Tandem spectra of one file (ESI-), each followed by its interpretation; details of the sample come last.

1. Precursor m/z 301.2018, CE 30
59.0138 100 C2H3O2-
78.9122 12
87.0088 20 C3H3O3-
121.0293 18 C7H5O2- (loss of C9H24O3)
243.8318 12
301.2042 28 C16H29O5- (precursor)
Annotation?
Ion formula C16H29O5-; adduct and structure open. Retention 15.4 min.

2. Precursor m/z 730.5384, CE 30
140.0117 4
196.0378 2
267.2329 100 C17H31O2-
268.2364 6
281.2483 2
283.2642 33 C18H35O2-
284.2670 2
295.2630 1
480.3088 4 C23H47NO7P-
730.5399 10 C40H77NO8P- (precursor)
Annotation?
phosphatidylethanolamine; PE 17:1_18:0; C40H78NO8P; [M-H]-. Retention 15.4 min.

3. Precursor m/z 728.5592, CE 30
253.2180 4
267.2316 2
279.2333 3
280.2372 3
281.2141 2
281.2485 100 C18H33O2-
282.2524 9
446.3048 3
464.3128 8
728.5603 13 C41H79NO7P- (precursor)
Identity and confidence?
C41H79NO7P-; most likely C41H80NO7P as [M-H]-. No structure assigned. Retention 15.4 min.

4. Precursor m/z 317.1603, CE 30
57.0345 36 C3H5O-
59.0138 100 C2H3O2-
77.9736 20
87.0089 29 C3H3O3-
95.0499 18 C6H7O-
99.0451 75 C5H7O2-
317.1602 46 C15H25O7- (precursor)
Annotation?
Ion formula C15H25O7-; adduct and structure open. Retention 15.4 min.

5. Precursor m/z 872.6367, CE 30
168.0434 8 C4H11NO4P-
281.2490 100 C18H33O2-
281.2860 9
282.2544 8
283.2635 5 C18H35O2-
295.2638 34 C19H35O2-
309.2799 79 C20H37O2-
310.2834 6
798.6011 34 C45H85NO8P- (loss of C3H6O2)
799.6141 9
What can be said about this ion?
PC 38:2, C46H88NO8P, [M+CH3COO]-; phosphatidylcholine by its class-specific fragments. Only the total of carbons and double bonds is known. Retention 15.4 min.

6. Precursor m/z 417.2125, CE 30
57.0341 12 C3H5O-
59.0139 100 C2H3O2-
87.0085 15 C3H3O3-
97.0658 13 C6H9O-
99.0448 13 C5H7O2-
111.9397 10
223.1317 11
224.0376 13
265.1655 10 C12H25O6- (loss of C8H8O3)
What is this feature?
Ion formula C20H33O9-; adduct and structure open. Retention 15.4 min.

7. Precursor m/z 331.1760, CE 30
57.0343 10 C3H5O-
59.0138 100 C2H3O2-
73.0295 8 C3H5O2-
87.0092 10 C3H3O3-
119.8401 6
271.1175 14
331.1775 18 C16H27O7- (precursor)
What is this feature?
Ion formula C16H27O7-; adduct and structure open. Retention 15.4 min.

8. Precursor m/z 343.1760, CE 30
57.0345 29 C3H5O-
59.0138 100 C2H3O2-
87.0090 46 C3H3O3-
Annotation?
Ion formula C17H27O7-; adduct and structure open. Retention 15.4 min.

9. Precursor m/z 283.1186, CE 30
83.0499 86 C5H7O-
99.0454 100 C5H7O2- (loss of C9H12O4)
Best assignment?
Ion formula C14H19O6-; adduct and structure open. Retention 15.4 min.

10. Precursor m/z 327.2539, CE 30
57.0346 32 C3H5O-
59.0138 48 C2H3O2-
65.9724 25
309.2455 28
327.2557 100 C19H35O4- (precursor)
Annotation?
Ion formula C19H35O4-; adduct and structure open. Retention 15.4 min.

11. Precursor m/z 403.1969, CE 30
59.0138 100 C2H3O2-
87.0087 28 C3H3O3-
99.0450 22 C5H7O2-
113.0604 20 C6H9O2-
Annotation?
Ion formula C19H31O9-; adduct and structure open. Retention 15.4 min.

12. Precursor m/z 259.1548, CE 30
57.0345 21 C3H5O-
59.0139 46 C2H3O2-
75.0633 11
87.0086 100 C3H3O3- (loss of C10H20O2)
99.0447 27 C5H7O2- (loss of C8H16O3)
111.0814 17 C7H11O- (loss of C6H12O4)
113.0607 18 C6H9O2- (loss of C7H14O3)
200.8121 13
223.1950 14
259.1551 40 C13H23O5- (precursor)
What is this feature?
Ion formula C13H23O5-; adduct and structure open. Retention 15.4 min.

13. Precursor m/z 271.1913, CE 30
57.0348 41 C3H5O-
59.0139 100 C2H3O2-
69.0178 37
87.0089 40 C3H3O3- (loss of C12H24O)
97.0655 42 C6H9O- (loss of C9H18O3)
128.0024 40
183.1036 56 C10H15O3- (loss of C5H12O)
213.1484 44
227.1295 70 C12H19O4- (loss of C3H8)
271.1926 97 C15H27O4- (precursor)
Identity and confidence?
Ion formula C15H27O4-; adduct and structure open. Retention 15.4 min.

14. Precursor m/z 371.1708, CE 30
51.0691 25
59.0139 100 C2H3O2-
87.0085 32 C3H3O3-
134.9528 30
353.0559 31
What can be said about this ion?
Ion formula C18H27O8-; adduct and structure open. Retention 15.4 min.

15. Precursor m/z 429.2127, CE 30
57.0344 32 C3H5O-
59.0139 100 C2H3O2-
87.0089 26 C3H3O3-
180.9984 27 C4H5O8-
369.1936 24
What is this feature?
Ion formula C21H33O9-; adduct and structure open. Retention 15.4 min.

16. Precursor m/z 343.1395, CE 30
59.0140 100 C2H3O2-
113.0612 25 C6H9O2-
343.1372 37 C16H23O8- (precursor)
Annotation?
Ion formula C16H23O8-; adduct and structure open. Retention 15.4 min.

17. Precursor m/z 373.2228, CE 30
59.0138 100 C2H3O2-
87.0089 23 C3H3O3-
143.0715 18 C7H11O3-
153.0930 23 C9H13O2-
193.8218 13
What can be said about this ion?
Ion formula C19H33O7-; adduct and structure open. Retention 15.4 min.

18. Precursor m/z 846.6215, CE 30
168.0430 24 C4H11NO4P-
267.2327 5 C17H31O2-
269.2484 16 C17H33O2-
281.2485 100 C18H33O2-
282.2519 5
283.2641 62 C18H35O2-
295.2640 20 C19H35O2-
297.2797 6 C19H37O2-
772.5861 40 C43H83NO8P- (loss of C3H6O2)
773.6154 55
What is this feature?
PC 18:0_18:1, C44H86NO8P, [M+CH3COO]-; phosphatidylcholine by its class-specific fragments. Retention 15.4 min.

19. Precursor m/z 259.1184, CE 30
59.0138 65 C2H3O2-
73.0296 13 C3H5O2- (loss of C9H14O4)
87.0087 100 C3H3O3- (loss of C9H16O3)
99.0452 19 C5H7O2- (loss of C7H12O4)
113.0603 13 C6H9O2- (loss of C6H10O4)
145.0506 12 C6H9O4- (loss of C6H10O2)
259.1190 94 C12H19O6- (precursor)
Identity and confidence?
Ion formula C12H19O6-; adduct and structure open. Retention 15.4 min.

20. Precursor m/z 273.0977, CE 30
59.0138 100 C2H3O2-
86.9615 18
87.0090 50 C3H3O3- (loss of C9H14O4)
113.0602 22 C6H9O2- (loss of C6H8O5)
213.0770 74 C10H13O5- (loss of C2H4O2)
213.1494 18
273.0985 74 C12H17O7- (precursor)
Best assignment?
Ion formula C12H17O7-; adduct and structure open. Retention 15.4 min.

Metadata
Organism or sample type: Caenorhabditis elegans
MS platform: Thermo Orbitrap ID-X Tribrid
Method: negative mode lipidomics, C18
Material: whole worms (day 1 adults)
Genotype: osm-8(dr170) mutant
Time: day 1 adult
Medium: NGM plates with OP50, 51 mM NaCl
Run details: sample source: C.Elegans tissue
Study: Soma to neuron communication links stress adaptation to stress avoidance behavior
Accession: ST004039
